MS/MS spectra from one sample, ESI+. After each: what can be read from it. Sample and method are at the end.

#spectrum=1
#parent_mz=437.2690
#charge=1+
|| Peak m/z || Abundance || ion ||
|| 85.065 || 3 || C5H9O+ ||
|| 95.086 || 5 || C7H11+ ||
|| 96.996 || 4 ||  ||
|| 109.101 || 4 || C8H13+ ||
|| 114.034 || 4 ||  ||
|| 123.080 || 8 || C8H11O+ ||
|| 125.096 || 5 || C8H13O+ ||
|| 133.102 || 5 || C10H13+ ||
|| 135.080 || 4 || C9H11O+ ||
|| 147.081 || 6 || C10H11O+ ||
|| 171.081 || 11 || C12H11O+ ||
|| 175.112 || 9 || C12H15O+ ||
|| 197.096 || 12 || C14H13O+ ||
|| 223.112 || 7 || C16H15O+ ||
|| 225.127 || 5 || C16H17O+ ||
|| 263.143 || 9 || C19H19O+ (C9H18O3 lost) ||
|| 265.158 || 38 || C19H21O+ (C9H16O3 lost) ||
|| 267.173 || 7 ||  ||
|| 281.152 || 4 ||  ||
|| 283.169 || 8 || C19H23O2+ (C9H14O2 lost) ||
|| 291.173 || 5 ||  ||
|| 309.183 || 4 ||  ||
|| 363.231 || 5 || C25H31O2+ (C3H6O2 lost) ||
|| 389.253 || 4 ||  ||
|| 401.247 || 13 || C28H33O2+ (2 H2O lost) ||
|| 407.259 || 5 || C27H35O3+ (CH2O lost) ||
|| 419.259 || 35 || C28H35O3+ (H2O lost) ||
|| 437.269 || 100 || precursor ||
//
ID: Composition C28H37O4+; not identified further. Confidence 1.00. RT = 488 s

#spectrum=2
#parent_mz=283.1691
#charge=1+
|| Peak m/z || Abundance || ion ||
|| 81.070 || 4 || C6H9+ ||
|| 89.060 || 2 ||  ||
|| 97.065 || 2 ||  ||
|| 107.086 || 5 || C8H11+ (C11H12O2 lost) ||
|| 121.065 || 4 ||  ||
|| 131.085 || 2 ||  ||
|| 135.080 || 4 ||  ||
|| 147.080 || 3 ||  ||
|| 147.117 || 3 ||  ||
|| 157.101 || 3 ||  ||
|| 159.080 || 5 || C11H11O+ (C8H12O lost) ||
|| 171.080 || 49 || C12H11O+ (C7H12O lost) ||
|| 175.112 || 9 || C12H15O+ (C7H8O lost) ||
|| 183.080 || 2 ||  ||
|| 209.096 || 4 ||  ||
|| 223.111 || 3 ||  ||
|| 237.127 || 2 ||  ||
|| 265.158 || 100 || C19H21O+ (H2O lost) ||
|| 283.169 || 34 || precursor ||
//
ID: Composition C19H23O2+; not identified further. Confidence 1.00. RT = 493 s

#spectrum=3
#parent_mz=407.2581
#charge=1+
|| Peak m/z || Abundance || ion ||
|| 95.086 || 4 || C7H11+ ||
|| 99.081 || 9 || C6H11O+ ||
|| 111.080 || 4 || C7H11O+ ||
|| 115.075 || 8 || C6H11O2+ ||
|| 121.101 || 5 ||  ||
|| 123.080 || 8 || C8H11O+ ||
|| 139.112 || 5 || C9H15O+ ||
|| 141.091 || 11 || C8H13O2+ ||
|| 147.080 || 7 || C10H11O+ ||
|| 171.080 || 16 || C12H11O+ ||
|| 173.096 || 5 || C12H13O+ ||
|| 197.096 || 42 || C14H13O+ ||
|| 211.112 || 5 || C15H15O+ (C12H20O2 lost) ||
|| 223.112 || 17 || C16H15O+ (C11H20O2 lost) ||
|| 237.127 || 6 || C17H17O+ (C10H18O2 lost) ||
|| 251.143 || 11 || C18H19O+ (C9H16O2 lost) ||
|| 263.142 || 8 || C19H19O+ (C8H16O2 lost) ||
|| 265.158 || 16 || C19H21O+ (C8H14O2 lost) ||
|| 267.173 || 4 ||  ||
|| 291.174 || 13 || C21H23O+ (C6H12O2 lost) ||
|| 305.190 || 9 || C22H25O+ (C5H10O2 lost) ||
|| 317.190 || 6 || C23H25O+ (C4H10O2 lost) ||
|| 319.205 || 12 || C23H27O+ (C4H8O2 lost) ||
|| 331.206 || 5 || C24H27O+ (C3H8O2 lost) ||
|| 349.216 || 5 || C24H29O2+ (C3H6O lost) ||
|| 371.236 || 8 ||  ||
|| 389.247 || 24 || C27H33O2+ (H2O lost) ||
|| 407.256 || 100 || precursor ||
//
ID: Composition C27H35O3+; not identified further. Confidence 0.98. RT = 493 s

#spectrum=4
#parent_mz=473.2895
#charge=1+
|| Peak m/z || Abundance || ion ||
|| 123.080 || 6 || C8H11O+ ||
|| 149.132 || 2 ||  ||
|| 171.080 || 15 || C12H11O+ ||
|| 179.966 || 2 ||  ||
|| 183.080 || 10 || C13H11O+ ||
|| 186.226 || 2 ||  ||
|| 247.148 || 6 || C19H19+ ||
|| 265.158 || 82 || C19H21O+ ||
|| 267.173 || 7 ||  ||
|| 283.169 || 100 || C19H23O2+ (C9H18O4 lost) ||
|| 285.184 || 2 ||  ||
|| 295.207 || 2 ||  ||
|| 301.179 || 14 || C19H25O3+ (C9H16O3 lost) ||
|| 305.189 || 3 ||  ||
|| 319.204 || 5 ||  ||
|| 323.200 || 4 || C22H27O2+ (C6H14O4 lost) ||
|| 337.216 || 4 ||  ||
|| 341.212 || 2 ||  ||
|| 355.226 || 19 || C23H31O3+ (C5H10O3 lost) ||
|| 381.240 || 9 ||  ||
|| 399.252 || 8 || C25H35O4+ (C3H6O2 lost) ||
|| 419.257 || 3 ||  ||
|| 437.267 || 8 ||  ||
|| 455.280 || 9 || C28H39O5+ (H2O lost) ||
|| 473.283 || 8 ||  ||
//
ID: Composition C28H41O6+; not identified further. Likely class: Steroids and steroid derivatives. Confidence 1.00. RT = 499 s

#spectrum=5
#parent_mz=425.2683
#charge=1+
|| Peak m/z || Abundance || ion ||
|| 93.008 || 4 ||  ||
|| 113.060 || 5 || C6H9O2+ ||
|| 115.075 || 6 || C6H11O2+ ||
|| 121.064 || 5 || C8H9O+ ||
|| 121.102 || 4 ||  ||
|| 123.080 || 6 || C8H11O+ ||
|| 135.080 || 4 ||  ||
|| 139.112 || 4 ||  ||
|| 141.091 || 8 || C8H13O2+ ||
|| 171.080 || 31 || C12H11O+ ||
|| 175.111 || 11 || C12H15O+ ||
|| 197.096 || 21 || C14H13O+ ||
|| 209.097 || 4 ||  ||
|| 223.112 || 4 || C16H15O+ ||
|| 251.144 || 6 || C18H19O+ (C9H18O3 lost) ||
|| 265.158 || 100 || C19H21O+ (C8H16O3 lost) ||
|| 267.174 || 33 || C19H23O+ (C8H14O3 lost) ||
|| 283.168 || 30 || C19H23O2+ (C8H14O2 lost) ||
|| 291.174 || 5 || C21H23O+ (C6H14O3 lost) ||
|| 305.187 || 5 ||  ||
|| 319.205 || 6 || C23H27O+ (C4H10O3 lost) ||
|| 342.275 || 4 ||  ||
|| 367.227 || 4 || C24H31O3+ (C3H6O lost) ||
|| 371.235 || 5 ||  ||
|| 381.245 || 6 ||  ||
|| 389.248 || 9 || C27H33O2+ (2 H2O lost) ||
|| 407.254 || 28 ||  ||
|| 425.264 || 36 || precursor ||
//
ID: Composition C27H37O4+; not identified further. Confidence 1.00. RT = 500 s

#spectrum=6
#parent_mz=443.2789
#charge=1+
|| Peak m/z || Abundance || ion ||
|| 67.891 || 7 ||  ||
|| 141.091 || 3 ||  ||
|| 171.080 || 15 || C12H11O+ ||
|| 175.112 || 3 ||  ||
|| 265.158 || 100 || C19H21O+ (C8H18O4 lost) ||
|| 267.174 || 5 || C19H23O+ (C8H16O4 lost) ||
|| 283.169 || 13 || C19H23O2+ (C8H16O3 lost) ||
|| 407.258 || 5 || C27H35O3+ (2 H2O lost) ||
|| 425.268 || 5 || C27H37O4+ (H2O lost) ||
|| 443.276 || 9 || precursor ||
//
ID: Composition C27H39O5+; not identified further. Confidence 1.00. RT = 500 s

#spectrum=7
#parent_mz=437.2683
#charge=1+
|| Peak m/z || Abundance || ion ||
|| 67.887 || 4 ||  ||
|| 67.891 || 4 ||  ||
|| 85.029 || 5 || C4H5O2+ ||
|| 97.065 || 4 || C6H9O+ ||
|| 123.080 || 5 || C8H11O+ ||
|| 171.080 || 4 || C12H11O+ ||
|| 175.112 || 4 || C12H15O+ ||
|| 187.111 || 4 || C13H15O+ ||
|| 199.112 || 5 || C14H15O+ ||
|| 225.127 || 3 || C16H17O+ ||
|| 227.142 || 4 || C16H19O+ ||
|| 265.158 || 28 || C19H21O+ (C9H16O3 lost) ||
|| 267.174 || 6 || C19H23O+ (C9H14O3 lost) ||
|| 283.170 || 3 || C19H23O2+ (C9H14O2 lost) ||
|| 291.174 || 6 || C21H23O+ (C7H14O3 lost) ||
|| 293.189 || 4 || C21H25O+ (C7H12O3 lost) ||
|| 309.185 || 5 || C21H25O2+ (C7H12O2 lost) ||
|| 319.205 || 5 || C23H27O+ (C5H10O3 lost) ||
|| 335.201 || 4 || C23H27O2+ (C5H10O2 lost) ||
|| 345.221 || 4 || C25H29O+ (C3H8O3 lost) ||
|| 359.237 || 3 || C26H31O+ (C2H6O3 lost) ||
|| 361.216 || 5 || C25H29O2+ (C3H8O2 lost) ||
|| 383.237 || 4 || C28H31O+ (3 H2O lost) ||
|| 389.248 || 8 || C27H33O2+ (CH4O2 lost) ||
|| 401.248 || 16 || C28H33O2+ (2 H2O lost) ||
|| 407.258 || 10 || C27H35O3+ (CH2O lost) ||
|| 419.257 || 40 || C28H35O3+ (H2O lost) ||
|| 437.268 || 100 || precursor ||
//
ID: Composition C28H37O4+; not identified further. Likely class: Steroids and steroid derivatives. Confidence 1.00. RT = 501 s

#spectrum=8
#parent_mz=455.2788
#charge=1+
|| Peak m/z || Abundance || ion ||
|| 85.029 || 5 || C4H5O2+ ||
|| 123.080 || 13 || C8H11O+ ||
|| 125.096 || 5 || C8H13O+ ||
|| 127.076 || 4 ||  ||
|| 171.081 || 18 || C12H11O+ ||
|| 171.117 || 4 ||  ||
|| 173.117 || 3 ||  ||
|| 183.081 || 14 || C13H11O+ ||
|| 197.096 || 4 ||  ||
|| 247.148 || 4 ||  ||
|| 265.158 || 100 || C19H21O+ (C9H18O4 lost) ||
|| 267.173 || 10 ||  ||
|| 283.168 || 14 || C19H23O2+ (C9H16O3 lost) ||
|| 293.191 || 5 || C21H25O+ (C7H14O4 lost) ||
|| 295.205 || 4 ||  ||
|| 309.185 || 4 ||  ||
|| 319.207 || 4 ||  ||
|| 337.215 || 12 ||  ||
|| 345.221 || 3 ||  ||
|| 361.215 || 5 || C25H29O2+ (C3H10O3 lost) ||
|| 363.231 || 5 || C25H31O2+ (C3H8O3 lost) ||
|| 379.227 || 4 || C25H31O3+ (C3H8O2 lost) ||
|| 381.241 || 8 ||  ||
|| 401.244 || 9 ||  ||
|| 407.254 || 4 ||  ||
|| 419.258 || 20 || C28H35O3+ (2 H2O lost) ||
|| 437.269 || 29 || C28H37O4+ (H2O lost) ||
|| 455.281 || 45 || precursor ||
//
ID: Composition C28H39O5+; not identified further. Likely class: Steroids and steroid derivatives. Confidence 1.00. RT = 502 s

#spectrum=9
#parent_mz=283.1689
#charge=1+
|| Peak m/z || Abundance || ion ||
|| 81.070 || 2 || C6H9+ ||
|| 89.060 || 4 ||  ||
|| 97.065 || 3 || C6H9O+ (C13H14O lost) ||
|| 107.086 || 1 || C8H11+ (C11H12O2 lost) ||
|| 109.065 || 1 ||  ||
|| 114.961 || 2 ||  ||
|| 121.065 || 1 || C8H9O+ (C11H14O lost) ||
|| 133.086 || 3 ||  ||
|| 133.101 || 2 || C10H13+ (C9H10O2 lost) ||
|| 135.080 || 1 || C9H11O+ (C10H12O lost) ||
|| 137.059 || 2 || C8H9O2+ (C11H14 lost) ||
|| 145.101 || 2 || C11H13+ (C8H10O2 lost) ||
|| 147.080 || 2 || C10H11O+ (C9H12O lost) ||
|| 147.117 || 2 || C11H15+ (C8H8O2 lost) ||
|| 157.101 || 2 || C12H13+ (C7H10O2 lost) ||
|| 159.080 || 2 || C11H11O+ (C8H12O lost) ||
|| 171.024 || 1 ||  ||
|| 171.080 || 14 || C12H11O+ (C7H12O lost) ||
|| 175.112 || 2 || C12H15O+ (C7H8O lost) ||
|| 187.112 || 2 || C13H15O+ (C6H8O lost) ||
|| 215.143 || 1 ||  ||
|| 223.112 || 2 || C16H15O+ (C3H8O lost) ||
|| 223.148 || 1 || C17H19+ (C2H4O2 lost) ||
|| 237.163 || 2 || C18H21+ (CH2O2 lost) ||
|| 247.150 || 2 ||  ||
|| 255.174 || 4 || C18H23O+ (CO lost) ||
|| 265.158 || 34 || C19H21O+ (H2O lost) ||
|| 283.169 || 100 || precursor ||
//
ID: Composition C19H23O2+; not identified further. Confidence 1.00. RT = 505 s

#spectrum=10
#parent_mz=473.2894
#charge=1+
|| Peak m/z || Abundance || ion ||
|| 147.116 || 3 ||  ||
|| 171.081 || 4 || C12H11O+ ||
|| 237.163 || 2 ||  ||
|| 255.173 || 2 ||  ||
|| 265.158 || 18 || C19H21O+ ||
|| 267.174 || 2 ||  ||
|| 281.152 || 3 ||  ||
|| 282.157 || 4 ||  ||
|| 283.169 || 100 || C19H23O2+ (C9H18O4 lost) ||
|| 355.227 || 3 ||  ||
|| 399.254 || 8 || C25H35O4+ (C3H6O2 lost) ||
|| 437.266 || 3 ||  ||
|| 455.279 || 4 || C28H39O5+ (H2O lost) ||
|| 473.292 || 31 || precursor ||
//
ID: Composition C28H41O6+; not identified further. Confidence 1.00. RT = 510 s

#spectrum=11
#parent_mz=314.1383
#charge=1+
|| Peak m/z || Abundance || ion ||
|| 121.065 || 19 || C8H9O+ (C10H11NO3 lost) ||
|| 145.028 || 7 || C9H5O2+ (C9H15NO2 lost) ||
|| 147.044 || 3 ||  ||
|| 177.054 || 100 || C10H9O3+ (C8H11NO lost) ||
|| 314.138 || 84 || precursor ||
//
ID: Composition C18H20NO4+; not identified further. Confidence 1.00. RT = 510 s

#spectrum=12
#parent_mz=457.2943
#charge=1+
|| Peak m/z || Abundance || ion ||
|| 67.981 || 5 ||  ||
|| 239.179 || 39 || C18H23+ ||
|| 253.194 || 2 ||  ||
|| 267.174 || 100 || C19H23O+ (C9H18O4 lost) ||
|| 285.184 || 50 || C19H25O2+ (C9H16O3 lost) ||
|| 393.279 || 2 ||  ||
|| 421.274 || 4 ||  ||
|| 439.283 || 24 || C28H39O4+ (H2O lost) ||
|| 457.295 || 25 || precursor ||
//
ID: Composition C28H41O5+; not identified further. Likely class: Steroids and steroid derivatives. Confidence 1.00. RT = 513 s

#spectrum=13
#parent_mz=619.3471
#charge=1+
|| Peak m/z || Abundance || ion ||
|| 69.034 || 5 || C4H5O+ ||
|| 96.996 || 5 ||  ||
|| 107.989 || 2 ||  ||
|| 109.028 || 3 ||  ||
|| 127.039 || 12 || C6H7O3+ ||
|| 150.919 || 2 ||  ||
|| 166.050 || 2 ||  ||
|| 173.045 || 17 || C7H9O5+ ||
|| 191.055 || 7 || C7H11O6+ ||
|| 237.162 || 2 ||  ||
|| 239.179 || 31 || C18H23+ ||
|| 267.174 || 100 || C19H23O+ ||
|| 285.184 || 87 || C19H25O2+ ||
|| 393.279 || 5 || C27H37O2+ ||
|| 421.274 || 4 || C28H37O3+ (C6H14O7 lost) ||
|| 429.298 || 15 ||  ||
|| 439.284 || 44 || C28H39O4+ (C6H12O6 lost) ||
|| 457.294 || 3 ||  ||
//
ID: Composition C34H51O10+; not identified further. Likely class: Steroids and steroid derivatives. Confidence 1.00. RT = 514 s

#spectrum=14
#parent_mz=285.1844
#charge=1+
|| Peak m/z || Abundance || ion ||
|| 145.101 || 4 || C11H13+ (C8H12O2 lost) ||
|| 197.133 || 3 ||  ||
|| 239.179 || 100 || C18H23+ (CH2O2 lost) ||
|| 249.163 || 4 ||  ||
|| 267.174 || 70 || C19H23O+ (H2O lost) ||
|| 285.185 || 15 || precursor ||
//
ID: Composition C19H25O2+; not identified further. Confidence 0.97. RT = 515 s

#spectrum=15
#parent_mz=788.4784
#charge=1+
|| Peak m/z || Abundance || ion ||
|| 83.086 || 61 || C6H11+ ||
|| 85.029 || 22 || C4H5O2+ ||
|| 95.086 || 23 || C7H11+ ||
|| 111.081 || 26 || C7H11O+ ||
|| 113.096 || 56 || C7H13O+ ||
|| 123.117 || 44 || C9H15+ ||
|| 141.127 || 28 || C9H17O+ ||
|| 145.049 || 32 || C6H9O4+ ||
|| 157.101 || 22 || C12H13+ ||
|| 163.060 || 14 || C6H11O5+ ||
|| 251.179 || 25 || C19H23+ ||
|| 253.195 || 22 || C19H25+ ||
|| 271.206 || 20 || C19H27O+ ||
|| 287.200 || 100 || C19H27O2+ ||
|| 293.225 || 14 || C22H29+ ||
|| 311.237 || 44 || C22H31O+ ||
|| 325.112 || 47 || C12H21O10+ ||
|| 329.246 || 43 || C22H33O2+ ||
|| 345.241 || 17 ||  ||
|| 347.258 || 22 || C22H35O3+ ||
|| 375.304 || 21 || C28H39+ ||
|| 377.320 || 33 || C28H41+ ||
|| 393.315 || 26 || C28H41O+ ||
|| 395.329 || 14 ||  ||
|| 411.326 || 40 || C28H43O2+ ||
|| 413.342 || 17 || C28H45O2+ ||
|| 429.337 || 59 || C28H45O3+ ||
|| 555.364 || 18 ||  ||
//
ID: Likely formula C40H66O14 ([M+NH4]+, ion C40H70NO14+). Confidence 0.99. RT = 516 s

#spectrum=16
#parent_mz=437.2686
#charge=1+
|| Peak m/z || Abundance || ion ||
|| 67.891 || 14 ||  ||
|| 95.086 || 5 || C7H11+ ||
|| 109.102 || 6 || C8H13+ ||
|| 121.101 || 5 ||  ||
|| 133.101 || 5 || C10H13+ ||
|| 147.080 || 7 || C10H11O+ ||
|| 147.117 || 21 || C11H15+ ||
|| 171.080 || 19 || C12H11O+ ||
|| 173.096 || 5 || C12H13O+ ||
|| 175.112 || 8 || C12H15O+ ||
|| 197.096 || 6 || C14H13O+ ||
|| 263.143 || 9 || C19H19O+ (C9H18O3 lost) ||
|| 265.159 || 43 || C19H21O+ (C9H16O3 lost) ||
|| 267.174 || 7 || C19H23O+ (C9H14O3 lost) ||
|| 281.153 || 7 || C19H21O2+ (C9H16O2 lost) ||
|| 283.168 || 5 ||  ||
|| 291.174 || 6 || C21H23O+ (C7H14O3 lost) ||
|| 293.154 || 14 || C20H21O2+ (C8H16O2 lost) ||
|| 319.205 || 5 || C23H27O+ (C5H10O3 lost) ||
|| 333.221 || 16 || C24H29O+ (C4H8O3 lost) ||
|| 343.206 || 7 || C25H27O+ (C3H10O3 lost) ||
|| 361.216 || 9 || C25H29O2+ (C3H8O2 lost) ||
|| 373.253 || 8 || C27H33O+ (CH2O2 + H2O lost) ||
|| 383.237 || 7 || C28H31O+ (3 H2O lost) ||
|| 389.244 || 5 ||  ||
|| 401.248 || 32 || C28H33O2+ (2 H2O lost) ||
|| 419.258 || 59 || C28H35O3+ (H2O lost) ||
|| 437.269 || 100 || precursor ||
//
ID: Tentative composition C28H37O4+. Confidence 0.88. RT = 517 s

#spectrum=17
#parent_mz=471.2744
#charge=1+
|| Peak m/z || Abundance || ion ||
|| 53.922 || 3 ||  ||
|| 85.029 || 4 || C4H5O2+ ||
|| 96.996 || 4 ||  ||
|| 97.065 || 6 || C6H9O+ ||
|| 118.010 || 4 ||  ||
|| 121.163 || 4 ||  ||
|| 123.081 || 10 || C8H11O+ ||
|| 125.096 || 5 || C8H13O+ ||
|| 171.080 || 6 || C12H11O+ ||
|| 215.143 || 4 ||  ||
|| 239.142 || 4 || C17H19O+ ||
|| 253.158 || 6 || C18H21O+ ||
|| 263.143 || 8 || C19H19O+ ||
|| 265.158 || 43 || C19H21O+ ||
|| 267.174 || 6 || C19H23O+ ||
|| 281.153 || 100 || C19H21O2+ (C9H18O4 lost) ||
|| 283.170 || 10 || C19H23O2+ (C9H16O4 lost) ||
|| 299.163 || 32 || C19H23O3+ (C9H16O3 lost) ||
|| 311.199 || 6 ||  ||
|| 353.211 || 5 || C23H29O3+ (C5H10O3 lost) ||
|| 379.225 || 5 ||  ||
|| 397.235 || 13 ||  ||
|| 407.258 || 5 || C27H35O3+ (CH2O2 + H2O lost) ||
|| 435.253 || 10 || C28H35O4+ (2 H2O lost) ||
|| 453.268 || 24 ||  ||
|| 471.277 || 60 || precursor ||
//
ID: Composition C28H39O6+; not identified further. Likely class: Steroids and steroid derivatives. Confidence 1.00. RT = 523 s

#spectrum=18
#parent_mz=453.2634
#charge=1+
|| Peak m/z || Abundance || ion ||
|| 111.080 || 6 || C7H11O+ ||
|| 123.080 || 8 || C8H11O+ ||
|| 135.044 || 8 || C8H7O2+ ||
|| 171.080 || 13 || C12H11O+ ||
|| 197.096 || 12 || C14H13O+ ||
|| 200.943 || 5 ||  ||
|| 221.095 || 5 ||  ||
|| 223.112 || 5 || C16H15O+ ||
|| 251.139 || 5 ||  ||
|| 263.143 || 21 || C19H19O+ (C9H18O4 lost) ||
|| 265.158 || 32 || C19H21O+ (C9H16O4 lost) ||
|| 267.174 || 4 || C19H23O+ (C9H14O4 lost) ||
|| 281.154 || 22 || C19H21O2+ (C9H16O3 lost) ||
|| 283.170 || 7 ||  ||
|| 291.174 || 5 || C21H23O+ (C7H14O4 lost) ||
|| 293.188 || 7 ||  ||
|| 335.201 || 5 || C23H27O2+ (C5H10O3 lost) ||
|| 371.238 || 5 || C27H31O+ (CH6O4 lost) ||
|| 375.232 || 5 || C26H31O2+ (C2H6O3 lost) ||
|| 399.232 || 6 || C28H31O2+ (3 H2O lost) ||
|| 417.240 || 13 ||  ||
|| 435.253 || 38 || C28H35O4+ (H2O lost) ||
|| 435.331 || 10 ||  ||
|| 453.263 || 100 || precursor ||
//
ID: Composition C28H37O5+; not identified further. Confidence 0.99. RT = 524 s

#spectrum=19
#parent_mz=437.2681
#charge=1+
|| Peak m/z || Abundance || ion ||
|| 67.975 || 8 ||  ||
|| 85.029 || 6 || C4H5O2+ ||
|| 97.065 || 4 || C6H9O+ ||
|| 123.081 || 8 || C8H11O+ ||
|| 171.081 || 8 || C12H11O+ ||
|| 175.111 || 4 || C12H15O+ ||
|| 197.096 || 5 || C14H13O+ ||
|| 213.127 || 4 || C15H17O+ ||
|| 237.127 || 5 || C17H17O+ ||
|| 247.148 || 4 || C19H19+ (C9H18O4 lost) ||
|| 265.158 || 41 || C19H21O+ (C9H16O3 lost) ||
|| 267.173 || 9 ||  ||
|| 281.153 || 4 || C19H21O2+ (C9H16O2 lost) ||
|| 283.169 || 5 || C19H23O2+ (C9H14O2 lost) ||
|| 291.175 || 4 || C21H23O+ (C7H14O3 lost) ||
|| 293.191 || 7 ||  ||
|| 305.191 || 5 || C22H25O+ (C6H12O3 lost) ||
|| 317.190 || 5 || C23H25O+ (C5H12O3 lost) ||
|| 319.207 || 4 || C23H27O+ (C5H10O3 lost) ||
|| 343.209 || 5 ||  ||
|| 361.217 || 6 || C25H29O2+ (C3H8O2 lost) ||
|| 363.232 || 6 || C25H31O2+ (C3H6O2 lost) ||
|| 377.249 || 5 ||  ||
|| 389.249 || 5 ||  ||
|| 401.247 || 10 || C28H33O2+ (2 H2O lost) ||
|| 407.261 || 8 ||  ||
|| 419.258 || 35 || C28H35O3+ (H2O lost) ||
|| 437.270 || 100 || precursor ||
//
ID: Composition C28H37O4+; not identified further. Confidence 1.00. RT = 529 s

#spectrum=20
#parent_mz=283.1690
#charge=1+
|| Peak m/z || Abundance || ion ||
|| 81.070 || 2 ||  ||
|| 89.060 || 4 ||  ||
|| 97.065 || 48 || C6H9O+ (C13H14O lost) ||
|| 107.086 || 2 || C8H11+ (C11H12O2 lost) ||
|| 114.961 || 2 ||  ||
|| 121.064 || 3 || C8H9O+ (C11H14O lost) ||
|| 123.080 || 5 || C8H11O+ (C11H12O lost) ||
|| 133.086 || 2 ||  ||
|| 133.101 || 2 ||  ||
|| 135.080 || 2 ||  ||
|| 147.080 || 14 || C10H11O+ (C9H12O lost) ||
|| 159.080 || 3 || C11H11O+ (C8H12O lost) ||
|| 161.096 || 4 ||  ||
|| 171.080 || 22 || C12H11O+ (C7H12O lost) ||
|| 173.096 || 9 || C12H13O+ (C7H10O lost) ||
|| 175.112 || 3 ||  ||
|| 187.111 || 28 || C13H15O+ (C6H8O lost) ||
|| 209.096 || 4 || C15H13O+ (C4H10O lost) ||
|| 223.111 || 4 || C16H15O+ (C3H8O lost) ||
|| 225.127 || 3 ||  ||
|| 237.127 || 2 ||  ||
|| 237.164 || 2 ||  ||
|| 239.143 || 4 || C17H19O+ (C2H4O lost) ||
|| 241.159 || 2 || C17H21O+ (C2H2O lost) ||
|| 247.148 || 2 ||  ||
|| 255.175 || 2 ||  ||
|| 265.158 || 49 || C19H21O+ (H2O lost) ||
|| 283.169 || 100 || precursor ||
//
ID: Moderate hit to Androsta-1, 4, 6-triene-3, 17-dione, CC12C=CC(=O)C=C1C=CC1C2CCC2(C)C(=O)CCC12; C19H22O2 as [M+H]+. The formula is firmer than the structure. RT = 531 s

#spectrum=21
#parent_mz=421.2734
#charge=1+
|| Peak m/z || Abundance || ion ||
|| 81.070 || 3 || C6H9+ ||
|| 107.086 || 5 || C8H11+ ||
|| 109.065 || 4 || C7H9O+ ||
|| 109.101 || 15 || C8H13+ ||
|| 121.101 || 5 ||  ||
|| 123.117 || 32 || C9H15+ ||
|| 133.101 || 5 || C10H13+ ||
|| 135.117 || 6 || C10H15+ ||
|| 145.101 || 5 || C11H13+ ||
|| 151.112 || 52 || C10H15O+ ||
|| 171.117 || 7 || C13H15+ ||
|| 195.117 || 4 || C15H15+ ||
|| 199.112 || 3 || C14H15O+ ||
|| 209.132 || 3 || C16H17+ ||
|| 225.164 || 6 || C17H21+ (C11H16O3 lost) ||
|| 239.179 || 9 || C18H23+ (C10H14O3 lost) ||
|| 241.195 || 3 || C18H25+ (C10H12O3 lost) ||
|| 265.159 || 4 || C19H21O+ (C9H16O2 lost) ||
|| 267.174 || 15 || C19H23O+ (C9H14O2 lost) ||
|| 293.189 || 5 || C21H25O+ (C7H12O2 lost) ||
|| 347.274 || 4 || C26H35+ (C2H2O3 lost) ||
|| 357.259 || 5 || C27H33+ (CH2O2 + H2O lost) ||
|| 363.231 || 4 || C25H31O2+ (C3H6O lost) ||
|| 375.267 || 26 || C27H35O+ (CH2O2 lost) ||
|| 385.252 || 6 || C28H33O+ (2 H2O lost) ||
|| 393.277 || 8 ||  ||
|| 403.262 || 35 || C28H35O2+ (H2O lost) ||
|| 421.274 || 100 || precursor ||
//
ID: Composition C28H37O3+; not identified further. Confidence 0.99. RT = 534 s

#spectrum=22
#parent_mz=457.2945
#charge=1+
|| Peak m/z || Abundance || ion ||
|| 107.099 || 3 ||  ||
|| 117.940 || 2 ||  ||
|| 145.101 || 3 ||  ||
|| 182.127 || 2 ||  ||
|| 239.179 || 53 || C18H23+ ||
|| 241.197 || 2 ||  ||
|| 265.157 || 5 ||  ||
|| 267.174 || 100 || C19H23O+ (C9H18O4 lost) ||
|| 285.184 || 56 || C19H25O2+ (C9H16O3 lost) ||
|| 392.802 || 2 ||  ||
|| 439.283 || 4 ||  ||
|| 457.294 || 16 || precursor ||
//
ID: Composition C28H41O5+; not identified further. Confidence 1.00. RT = 535 s

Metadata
Species: Solanum capsicoides
Instrument: Q Exactive Plus
Study design: Herbarium leaf specimens from 15 Solanum species were profiled by untargeted LC-MS/MS. The design is a survey of species chemistry, with no treatment groups.
Preparation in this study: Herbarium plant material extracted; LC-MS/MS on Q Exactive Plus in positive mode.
Run details: method: positive mode, Q Exactive Plus; material: herbarium plant specimen
Project: RFA Herbarium Solanum samples 2018
MassIVE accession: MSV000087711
